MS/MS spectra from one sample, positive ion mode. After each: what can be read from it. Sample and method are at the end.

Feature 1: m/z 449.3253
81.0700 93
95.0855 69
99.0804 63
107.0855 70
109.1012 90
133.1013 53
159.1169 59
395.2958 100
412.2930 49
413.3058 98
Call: Ion formula C27H45O5+; adduct and structure open. Class: Steroids and steroid derivatives. Estimated probability 1.00. tR 3.5 min.
Peak formulas, by exact mass: 413.3058: C27H41O3+ loss of 2 H2O; 395.2958: C27H39O2+ loss of 3 H2O; 159.1169: C12H15+; 133.1013: C10H13+; 109.1012: C8H13+; 107.0855: C8H11+; 99.0804: C6H11O+; 95.0855: C7H11+; 81.0700: C6H9+

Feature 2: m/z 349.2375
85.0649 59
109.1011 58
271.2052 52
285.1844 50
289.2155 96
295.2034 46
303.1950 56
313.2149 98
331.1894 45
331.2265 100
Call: Likely formula C21H32O4 ([M+H]+, ion C21H33O4+). Class: Steroids and steroid derivatives. Estimated probability 0.93. tR 3.5 min.
Peak formulas, by exact mass: 331.2265: C21H31O3+ loss of H2O; 313.2149: C21H29O2+ loss of 2 H2O; 303.1950: C19H27O3+ loss of C2H6O; 289.2155: C19H29O2+ loss of C2H4O2; 285.1844: C19H25O2+ loss of C2H8O2; 271.2052: C19H27O+ loss of C2H6O3; 109.1011: C8H13+; 85.0649: C5H9O+
Candidates for C21H32O4 [M+H]+, with the chance of each: CC(=O)C1(O)CCC2C3CCC4CC(O)CCC4(C)C3C(=O)CC21C: 0.35; CC(=O)C1CCC2C3CCC4CC(O)C(O)CC4(C)C3C(=O)CC12C: 0.09; Alfadolone, CC12CC(=O)C3C(CCC4CC(O)CCC43C)C1CCC2C(=O)CO: 0.08; CC(=O)C1CCC2C3CCC4CC(=O)C(O)(O)CC4(C)C3CCC12C: 0.04; CC(=O)C1CCC2C3CCC4CC5(O)CCC4(C)C3(O5)C(O)CC12C: 0.03; other: 0.41

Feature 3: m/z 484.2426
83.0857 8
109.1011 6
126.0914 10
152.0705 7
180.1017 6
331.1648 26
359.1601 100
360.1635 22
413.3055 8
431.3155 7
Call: Ion formula C26H34N3O6+; adduct and structure open. Class: Tetrapyrroles and derivatives. Estimated probability 0.98. tR 3.5 min.
Peak formulas, by exact mass: 359.1601: C19H23N2O5+; 331.1648: C18H23N2O4+; 180.1017: C10H14NO2+; 152.0705: C8H10NO2+; 126.0914: C7H12NO+; 109.1011: C8H13+; 83.0857: C6H11+

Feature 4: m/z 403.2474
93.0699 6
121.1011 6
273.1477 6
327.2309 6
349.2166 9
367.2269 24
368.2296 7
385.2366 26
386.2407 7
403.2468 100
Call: Ion formula C24H35O5+; adduct and structure open. Estimated probability 0.99. tR 3.5 min.
Peak formulas, by exact mass: 403.2468: C24H35O5+ precursor; 385.2366: C24H33O4+ loss of H2O; 367.2269: C24H31O3+ loss of 2 H2O; 349.2166: C24H29O2+ loss of 3 H2O; 327.2309: C22H31O2+ loss of C2H4O3; 273.1477: C17H21O3+; 121.1011: C9H13+; 93.0699: C7H9+

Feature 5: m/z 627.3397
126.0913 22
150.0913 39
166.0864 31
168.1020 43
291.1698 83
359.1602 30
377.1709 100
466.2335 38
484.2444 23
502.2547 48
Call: Likely formula C33H46N4O8 ([M+H]+, ion C33H47N4O8+). Class: Tetrapyrroles and derivatives. Estimated probability 0.95. tR 3.6 min.
Peak formulas, by exact mass: 502.2547: C26H36N3O7+; 484.2444: C26H34N3O6+; 466.2335: C26H32N3O5+; 377.1709: C19H25N2O6+; 359.1602: C19H23N2O5+; 291.1698: C16H23N2O3+; 168.1020: C9H14NO2+; 166.0864: C9H12NO2+; 150.0913: C9H12NO+; 126.0913: C7H12NO+

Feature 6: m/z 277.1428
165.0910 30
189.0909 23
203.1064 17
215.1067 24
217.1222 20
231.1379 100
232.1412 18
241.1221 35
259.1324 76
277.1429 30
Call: Likely formula C16H20O4 ([M+H]+, ion C16H21O4+). Estimated probability 0.85. tR 3.6 min.
Peak formulas, by exact mass: 277.1429: C16H21O4+ precursor; 259.1324: C16H19O3+ loss of H2O; 241.1221: C16H17O2+ loss of 2 H2O; 231.1379: C15H19O2+ loss of CH2O2; 217.1222: C14H17O2+ loss of C2H4O2; 215.1067: C14H15O2+ loss of C2H6O2; 203.1064: C13H15O2+ loss of C3H6O2; 189.0909: C12H13O2+ loss of C4H8O2; 165.0910: C10H13O2+
Candidates, with the chance of each: CC1=C(C)C(=O)C(CCC2(C)CCC(=O)O2)=C(C)C1=O as [M+H]+: 0.21; CC(=CCC1=C(C)C(=O)C(C)=C(C)C1=O)CCC(=O)O as [M+H]+: 0.16; Tocopheronic acid, CC1=C(C)C(=O)C(CCC(C)(O)CCC(=O)O)=C(C)C1=O as [M+H-H2O]+: 0.07; other: 0.56

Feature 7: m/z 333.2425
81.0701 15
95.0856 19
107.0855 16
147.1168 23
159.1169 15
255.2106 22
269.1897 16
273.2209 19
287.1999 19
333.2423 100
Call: Ion formula C21H33O3+; adduct and structure open. Estimated probability 1.00. tR 3.6 min.
Peak formulas, by exact mass: 333.2423: C21H33O3+ precursor; 287.1999: C19H27O2+ loss of C2H6O; 273.2209: C19H29O+ loss of C2H4O2; 269.1897: C19H25O+ loss of C2H8O2; 255.2106: C19H27+ loss of C2H6O3; 159.1169: C12H15+; 147.1168: C11H15+; 107.0855: C8H11+; 95.0856: C7H11+; 81.0701: C6H9+

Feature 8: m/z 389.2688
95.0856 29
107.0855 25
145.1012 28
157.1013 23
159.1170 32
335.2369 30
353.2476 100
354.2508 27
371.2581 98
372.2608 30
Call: Ion formula C24H37O4+; adduct and structure open. Class: Steroids and steroid derivatives. Estimated probability 1.00. tR 3.6 min.
Peak formulas, by exact mass: 371.2581: C24H35O3+ loss of H2O; 353.2476: C24H33O2+ loss of 2 H2O; 335.2369: C24H31O+ loss of 3 H2O; 159.1170: C12H15+; 157.1013: C12H13+; 145.1012: C11H13+; 107.0855: C8H11+; 95.0856: C7H11+

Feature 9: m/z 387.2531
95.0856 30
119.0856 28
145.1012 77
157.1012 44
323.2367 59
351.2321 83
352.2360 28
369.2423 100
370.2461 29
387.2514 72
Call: Ion formula C24H35O4+; adduct and structure open. Estimated probability 1.00. tR 3.6 min.
Peak formulas, by exact mass: 387.2514: C24H35O4+ precursor; 369.2423: C24H33O3+ loss of H2O; 351.2321: C24H31O2+ loss of 2 H2O; 323.2367: C23H31O+ loss of CH2O2 + H2O; 157.1012: C12H13+; 145.1012: C11H13+; 119.0856: C9H11+; 95.0856: C7H11+

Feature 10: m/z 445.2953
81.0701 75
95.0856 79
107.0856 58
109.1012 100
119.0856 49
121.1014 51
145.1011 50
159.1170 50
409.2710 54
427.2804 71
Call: Ion formula C27H41O5+; adduct and structure open. Estimated probability 0.99. tR 3.6 min.
Peak formulas, by exact mass: 159.1170: C12H15+; 145.1011: C11H13+; 121.1014: C9H13+; 119.0856: C9H11+; 109.1012: C8H13+; 107.0856: C8H11+; 95.0856: C7H11+; 81.0701: C6H9+

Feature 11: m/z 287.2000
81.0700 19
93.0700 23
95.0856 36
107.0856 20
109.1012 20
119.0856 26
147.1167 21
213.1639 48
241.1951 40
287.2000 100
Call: Ion formula C19H27O2+; adduct and structure open. Possibly formed in the source. Estimated probability 0.99. tR 3.6 min.
Peak formulas, by exact mass: 287.2000: C19H27O2+ precursor; 241.1951: C18H25+ loss of CH2O2; 213.1639: C16H21+ loss of C3H6O2; 147.1167: C11H15+; 119.0856: C9H11+; 109.1012: C8H13+; 107.0856: C8H11+; 95.0856: C7H11+; 93.0700: C7H9+; 81.0700: C6H9+

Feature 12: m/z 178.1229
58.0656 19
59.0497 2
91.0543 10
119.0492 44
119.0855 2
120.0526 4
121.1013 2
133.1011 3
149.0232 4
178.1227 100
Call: Ion formula C11H16NO+; adduct and structure open. Estimated probability 1.00. tR 3.6 min.
Peak formulas, by exact mass: 178.1227: C11H16NO+ precursor; 133.1011: C10H13+ loss of CH3NO; 119.0855: C9H11+ loss of C2H5NO; 119.0492: C8H7O+ loss of C3H9N; 91.0543: C7H7+ loss of C4H9NO; 59.0497: C3H7O+; 58.0656: C3H8N+
Candidates for C11H16NO [M]+, with the chance of each: (3-formylphenyl)methyl-trimethylazanium, C[N+](C)(C)Cc1cccc(C=O)c1: 0.31; (2-formylphenyl)methyl-trimethylazanium, C[N+](C)(C)Cc1ccccc1C=O: 0.27; trimethyl(phenacyl)azanium, C[N+](C)(C)CC(=O)c1ccccc1: 0.16; (4-formylphenyl)methyl-trimethylazanium, C[N+](C)(C)Cc1ccc(C=O)cc1: 0.04; other: 0.22

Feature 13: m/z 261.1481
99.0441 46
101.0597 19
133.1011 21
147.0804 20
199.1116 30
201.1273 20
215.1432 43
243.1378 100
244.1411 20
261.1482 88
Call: Ion formula C16H21O3+; adduct and structure open. Estimated probability 1.00. tR 3.7 min.
Peak formulas, by exact mass: 261.1482: C16H21O3+ precursor; 243.1378: C16H19O2+ loss of H2O; 215.1432: C15H19O+ loss of CH2O2; 201.1273: C14H17O+ loss of C2H4O2; 199.1116: C14H15O+ loss of C2H6O2; 147.0804: C10H11O+; 133.1011: C10H13+; 101.0597: C5H9O2+; 99.0441: C5H7O2+

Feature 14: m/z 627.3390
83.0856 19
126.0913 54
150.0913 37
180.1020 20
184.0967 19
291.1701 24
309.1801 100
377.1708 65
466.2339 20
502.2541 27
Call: Likely formula C33H46N4O8 ([M+H]+, ion C33H47N4O8+). Class: Tetrapyrroles and derivatives. Estimated probability 0.92. tR 3.7 min.
Peak formulas, by exact mass: 502.2541: C26H36N3O7+; 466.2339: C26H32N3O5+; 377.1708: C19H25N2O6+; 309.1801: C16H25N2O4+; 291.1701: C16H23N2O3+; 184.0967: C9H14NO3+; 180.1020: C10H14NO2+; 150.0913: C9H12NO+; 126.0913: C7H12NO+; 83.0856: C6H11+

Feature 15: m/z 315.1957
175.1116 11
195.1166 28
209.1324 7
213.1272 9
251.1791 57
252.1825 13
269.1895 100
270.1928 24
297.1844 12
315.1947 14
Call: Ion formula C20H27O3+; adduct and structure open. Class: Prenol lipids. Estimated probability 1.00. tR 3.8 min.
Peak formulas, by exact mass: 315.1947: C20H27O3+ precursor; 297.1844: C20H25O2+ loss of H2O; 269.1895: C19H25O+ loss of CH2O2; 251.1791: C19H23+ loss of CH2O2 + H2O; 213.1272: C15H17O+; 209.1324: C16H17+; 195.1166: C15H15+; 175.1116: C12H15O+

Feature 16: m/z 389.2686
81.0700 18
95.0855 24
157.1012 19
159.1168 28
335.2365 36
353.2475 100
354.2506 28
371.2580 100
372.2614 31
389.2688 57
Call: Ion formula C24H37O4+; adduct and structure open. Estimated probability 1.00. tR 3.8 min.
Peak formulas, by exact mass: 389.2688: C24H37O4+ precursor; 371.2580: C24H35O3+ loss of H2O; 353.2475: C24H33O2+ loss of 2 H2O; 335.2365: C24H31O+ loss of 3 H2O; 159.1168: C12H15+; 157.1012: C12H13+; 95.0855: C7H11+; 81.0700: C6H9+

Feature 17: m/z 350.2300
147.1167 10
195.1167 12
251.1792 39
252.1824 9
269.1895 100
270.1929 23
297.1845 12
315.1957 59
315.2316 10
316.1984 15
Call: Likely formula C20H28O4 ([M+NH4]+, ion C20H32NO4+). Estimated probability 0.98. tR 3.8 min.
Peak formulas, by exact mass: 315.1957: C20H27O3+ loss of H2O + NH3; 297.1845: C20H25O2+ loss of 2 H2O + NH3; 269.1895: C19H25O+ loss of CH7NO3; 251.1792: C19H23+ loss of CH9NO4; 147.1167: C11H15+

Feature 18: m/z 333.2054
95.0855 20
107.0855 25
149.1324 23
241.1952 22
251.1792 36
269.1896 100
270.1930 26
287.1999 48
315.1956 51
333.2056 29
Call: Likely formula C20H28O4 ([M+H]+, ion C20H29O4+). Estimated probability 0.93. tR 3.8 min.
Peak formulas, by exact mass: 333.2056: C20H29O4+ precursor; 315.1956: C20H27O3+ loss of H2O; 287.1999: C19H27O2+ loss of CH2O2; 269.1896: C19H25O+ loss of CH2O2 + H2O; 251.1792: C19H23+ loss of CH6O4; 241.1952: C18H25+ loss of C2H4O4; 149.1324: C11H17+; 107.0855: C8H11+; 95.0855: C7H11+

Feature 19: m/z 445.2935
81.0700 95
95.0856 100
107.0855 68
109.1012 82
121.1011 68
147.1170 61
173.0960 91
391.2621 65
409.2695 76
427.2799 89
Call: Ion formula C27H41O5+; adduct and structure open. Estimated probability 0.99. tR 3.8 min.
Peak formulas, by exact mass: 391.2621: C27H35O2+ loss of 3 H2O; 173.0960: C12H13O+; 147.1170: C11H15+; 121.1011: C9H13+; 109.1012: C8H13+; 107.0855: C8H11+; 95.0856: C7H11+; 81.0700: C6H9+

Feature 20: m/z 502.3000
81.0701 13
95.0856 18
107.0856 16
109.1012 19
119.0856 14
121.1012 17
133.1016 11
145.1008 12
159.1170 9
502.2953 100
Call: Unknown. tR 3.8 min.

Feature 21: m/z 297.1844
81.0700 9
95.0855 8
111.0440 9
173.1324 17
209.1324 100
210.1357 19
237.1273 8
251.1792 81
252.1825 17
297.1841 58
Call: Ion formula C20H25O2+; adduct and structure open. Estimated probability 1.00. tR 3.9 min.
Peak formulas, by exact mass: 297.1841: C20H25O2+ precursor; 251.1792: C19H23+ loss of CH2O2; 237.1273: C17H17O+ loss of C3H8O; 209.1324: C16H17+ loss of C4H8O2; 173.1324: C13H17+; 111.0440: C6H7O2+; 95.0855: C7H11+; 81.0700: C6H9+

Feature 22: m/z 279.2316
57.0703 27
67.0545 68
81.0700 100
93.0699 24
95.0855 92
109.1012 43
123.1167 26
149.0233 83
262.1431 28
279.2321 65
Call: Ion formula C18H31O2+; adduct and structure open. Estimated probability 1.00. tR 3.9 min.
Peak formulas, by exact mass: 279.2321: C18H31O2+ precursor; 123.1167: C9H15+; 109.1012: C8H13+; 95.0855: C7H11+; 93.0699: C7H9+; 81.0700: C6H9+; 67.0545: C5H7+; 57.0703: C4H9+

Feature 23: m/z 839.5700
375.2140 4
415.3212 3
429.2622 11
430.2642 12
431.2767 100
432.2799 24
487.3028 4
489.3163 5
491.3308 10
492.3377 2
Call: Not annotated. tR 3.9 min.

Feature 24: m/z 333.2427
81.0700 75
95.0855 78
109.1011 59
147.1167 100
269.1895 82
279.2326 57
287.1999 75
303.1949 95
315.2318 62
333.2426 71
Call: Ion formula C21H33O3+; adduct and structure open. Estimated probability 0.99. tR 3.9 min.
Peak formulas, by exact mass: 333.2426: C21H33O3+ precursor; 315.2318: C21H31O2+ loss of H2O; 303.1949: C19H27O3+ loss of C2H6; 287.1999: C19H27O2+ loss of C2H6O; 279.2326: C18H31O2+ loss of C3H2O; 269.1895: C19H25O+ loss of C2H8O2; 147.1167: C11H15+; 109.1011: C8H13+; 95.0855: C7H11+; 81.0700: C6H9+

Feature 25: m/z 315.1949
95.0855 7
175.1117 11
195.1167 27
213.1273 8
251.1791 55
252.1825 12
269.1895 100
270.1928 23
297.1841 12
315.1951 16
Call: Ion formula C20H27O3+; adduct and structure open. Class: Prenol lipids. Estimated probability 1.00. tR 4.0 min.
Peak formulas, by exact mass: 315.1951: C20H27O3+ precursor; 297.1841: C20H25O2+ loss of H2O; 269.1895: C19H25O+ loss of CH2O2; 251.1791: C19H23+ loss of CH2O2 + H2O; 213.1273: C15H17O+; 195.1167: C15H15+; 175.1117: C12H15O+; 95.0855: C7H11+

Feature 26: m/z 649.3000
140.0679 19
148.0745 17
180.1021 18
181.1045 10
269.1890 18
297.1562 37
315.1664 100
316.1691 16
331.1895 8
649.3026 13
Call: Not annotated. tR 4.0 min.

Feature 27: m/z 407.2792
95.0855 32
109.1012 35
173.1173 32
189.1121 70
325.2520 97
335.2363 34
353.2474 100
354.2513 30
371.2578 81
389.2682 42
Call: Tentative: 3-alpha-7-beta-12-keto (C24H38O5, [M+H]+), CC(CCC(=O)O)C1CCC2C3C(O)CC4CC(O)CCC4(C)C3CC(=O)C12C, or a close isomer. tR 4.0 min.
Peak formulas, by exact mass: 389.2682: C24H37O4+ loss of H2O; 371.2578: C24H35O3+ loss of 2 H2O; 353.2474: C24H33O2+ loss of 3 H2O; 335.2363: C24H31O+ loss of H8O4; 325.2520: C23H33O+ loss of CH6O4; 109.1012: C8H13+; 95.0855: C7H11+

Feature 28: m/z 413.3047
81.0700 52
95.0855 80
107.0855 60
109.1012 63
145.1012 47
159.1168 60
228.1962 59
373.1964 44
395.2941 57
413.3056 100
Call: Ion formula C27H41O3+; adduct and structure open. Class: Steroids and steroid derivatives. Estimated probability 1.00. tR 4.1 min.
Peak formulas, by exact mass: 413.3056: C27H41O3+ precursor; 395.2941: C27H39O2+ loss of H2O; 159.1168: C12H15+; 145.1012: C11H13+; 109.1012: C8H13+; 107.0855: C8H11+; 95.0855: C7H11+; 81.0700: C6H9+

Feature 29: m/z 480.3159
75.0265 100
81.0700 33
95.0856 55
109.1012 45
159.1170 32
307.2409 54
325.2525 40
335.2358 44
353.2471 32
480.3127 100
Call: Likely formula C27H45NO4S ([M+H]+, ion C27H46NO4S+). Estimated probability 0.93. tR 4.1 min.
Peak formulas, by exact mass: 480.3127: C27H46NO4S+ precursor; 353.2471: C24H33O2+; 335.2358: C24H31O+; 325.2525: C23H33O+; 159.1170: C12H15+; 109.1012: C8H13+; 95.0856: C7H11+; 81.0700: C6H9+; 75.0265: C3H7S+
Candidates for C27H45NO4S [M+H]+, with the chance of each: CSCCNC(=O)C=CC(C)C1CCC2C3C(O)C(O)C4CC(O)CCC4(C)C3CCC12C (in silico): 0.11; CSCCNC(=O)CC=C(C)C1CCC2C3C(O)CC4CC(O)CCC4(C)C3CC(O)C12C (in silico): 0.04; other: 0.85

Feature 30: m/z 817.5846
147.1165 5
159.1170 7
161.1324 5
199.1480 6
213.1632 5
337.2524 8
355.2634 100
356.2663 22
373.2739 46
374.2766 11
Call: Ion formula C48H81O10+; adduct and structure open. Class: Steroids and steroid derivatives. Estimated probability 1.00. tR 4.1 min.
Peak formulas, by exact mass: 373.2739: C24H37O3+; 355.2634: C24H35O2+; 337.2524: C24H33O+; 213.1632: C16H21+; 199.1480: C15H19+; 161.1324: C12H17+; 159.1170: C12H15+; 147.1165: C11H15+
Candidates for C24H40O5 [2M+H]+, with the chance of each: cholic acid, CC(CCC(=O)O)C1CCC2C3C(O)CC4CC(O)CCC4(C)C3CC(O)C12C: 0.30; other: 0.70

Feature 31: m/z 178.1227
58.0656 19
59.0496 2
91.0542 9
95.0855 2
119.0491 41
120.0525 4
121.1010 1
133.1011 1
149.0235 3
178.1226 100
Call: Ion formula C11H16NO+; adduct and structure open. Estimated probability 1.00. tR 4.1 min.
Peak formulas, by exact mass: 178.1226: C11H16NO+ precursor; 119.0491: C8H7O+ loss of C3H9N; 95.0855: C7H11+ loss of C4H5NO; 91.0542: C7H7+ loss of C4H9NO; 59.0496: C3H7O+; 58.0656: C3H8N+
Candidates for C11H16NO [M]+, with the chance of each: (3-formylphenyl)methyl-trimethylazanium, C[N+](C)(C)Cc1cccc(C=O)c1: 0.31; (2-formylphenyl)methyl-trimethylazanium, C[N+](C)(C)Cc1ccccc1C=O: 0.27; trimethyl(phenacyl)azanium, C[N+](C)(C)CC(=O)c1ccccc1: 0.16; (4-formylphenyl)methyl-trimethylazanium, C[N+](C)(C)Cc1ccc(C=O)cc1: 0.04; other: 0.22

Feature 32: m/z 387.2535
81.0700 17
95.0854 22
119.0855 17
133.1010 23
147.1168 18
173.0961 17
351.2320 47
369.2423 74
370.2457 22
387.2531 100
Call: Likely formula C24H34O4 ([M+H]+, ion C24H35O4+). Estimated probability 0.85. tR 4.1 min.
Peak formulas, by exact mass: 387.2531: C24H35O4+ precursor; 369.2423: C24H33O3+ loss of H2O; 351.2320: C24H31O2+ loss of 2 H2O; 173.0961: C12H13O+; 147.1168: C11H15+; 133.1010: C10H13+; 119.0855: C9H11+; 95.0854: C7H11+; 81.0700: C6H9+

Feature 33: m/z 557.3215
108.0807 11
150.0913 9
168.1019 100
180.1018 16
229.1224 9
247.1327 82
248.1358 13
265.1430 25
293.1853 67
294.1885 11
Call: Unassigned. tR 4.1 min.

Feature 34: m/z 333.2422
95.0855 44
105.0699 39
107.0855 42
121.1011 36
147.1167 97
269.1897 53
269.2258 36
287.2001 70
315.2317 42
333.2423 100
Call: Ion formula C21H33O3+; adduct and structure open. Estimated probability 1.00. tR 4.2 min.
Peak formulas, by exact mass: 333.2423: C21H33O3+ precursor; 315.2317: C21H31O2+ loss of H2O; 287.2001: C19H27O2+ loss of C2H6O; 269.2258: C20H29+ loss of CH2O2 + H2O; 269.1897: C19H25O+ loss of C2H8O2; 147.1167: C11H15+; 121.1011: C9H13+; 107.0855: C8H11+; 105.0699: C8H9+; 95.0855: C7H11+

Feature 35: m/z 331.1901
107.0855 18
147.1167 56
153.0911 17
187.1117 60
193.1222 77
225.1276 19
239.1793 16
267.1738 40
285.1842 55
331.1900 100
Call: Ion formula C20H27O4+; adduct and structure open. Estimated probability 1.00. tR 4.2 min.
Peak formulas, by exact mass: 331.1900: C20H27O4+ precursor; 285.1842: C19H25O2+ loss of CH2O2; 267.1738: C19H23O+ loss of CH2O2 + H2O; 239.1793: C18H23+ loss of C2H4O4; 225.1276: C16H17O+; 193.1222: C12H17O2+; 187.1117: C13H15O+; 153.0911: C9H13O2+; 147.1167: C11H15+; 107.0855: C8H11+

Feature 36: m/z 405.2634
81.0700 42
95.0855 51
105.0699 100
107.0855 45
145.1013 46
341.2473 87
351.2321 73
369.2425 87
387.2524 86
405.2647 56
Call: Ion formula C24H37O5+; adduct and structure open. Class: Steroids and steroid derivatives. Estimated probability 1.00. tR 4.2 min.
Peak formulas, by exact mass: 405.2647: C24H37O5+ precursor; 387.2524: C24H35O4+ loss of H2O; 369.2425: C24H33O3+ loss of 2 H2O; 351.2321: C24H31O2+ loss of 3 H2O; 341.2473: C23H33O2+ loss of CH2O2 + H2O; 145.1013: C11H13+; 107.0855: C8H11+; 105.0699: C8H9+; 95.0855: C7H11+; 81.0700: C6H9+

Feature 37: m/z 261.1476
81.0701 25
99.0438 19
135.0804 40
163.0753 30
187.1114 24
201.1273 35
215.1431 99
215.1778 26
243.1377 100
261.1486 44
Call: Ion formula C16H21O3+; adduct and structure open. Estimated probability 0.99. tR 4.2 min.
Peak formulas, by exact mass: 261.1486: C16H21O3+ precursor; 243.1377: C16H19O2+ loss of H2O; 215.1431: C15H19O+ loss of CH2O2; 201.1273: C14H17O+ loss of C2H4O2; 187.1114: C13H15O+ loss of C3H6O2; 163.0753: C10H11O2+ loss of C6H10O; 135.0804: C9H11O+; 99.0438: C5H7O2+; 81.0701: C6H9+

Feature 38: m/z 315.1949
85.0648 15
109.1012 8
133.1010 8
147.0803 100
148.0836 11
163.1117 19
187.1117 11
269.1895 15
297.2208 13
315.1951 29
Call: Ion formula C20H27O3+; adduct and structure open. Estimated probability 1.00. tR 4.2 min.
Peak formulas, by exact mass: 315.1951: C20H27O3+ precursor; 269.1895: C19H25O+ loss of CH2O2; 187.1117: C13H15O+; 163.1117: C11H15O+; 147.0803: C10H11O+; 133.1010: C10H13+; 109.1012: C8H13+; 85.0648: C5H9O+

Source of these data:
Organism or sample type: Rattus norvegicus
Mass spectrometer: Q Exactive
Study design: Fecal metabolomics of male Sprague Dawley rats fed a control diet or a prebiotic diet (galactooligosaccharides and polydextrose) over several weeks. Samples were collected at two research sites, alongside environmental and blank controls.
Material: feces
Dataset: ONR RatStudy
Keywords: Sleep Deprivation
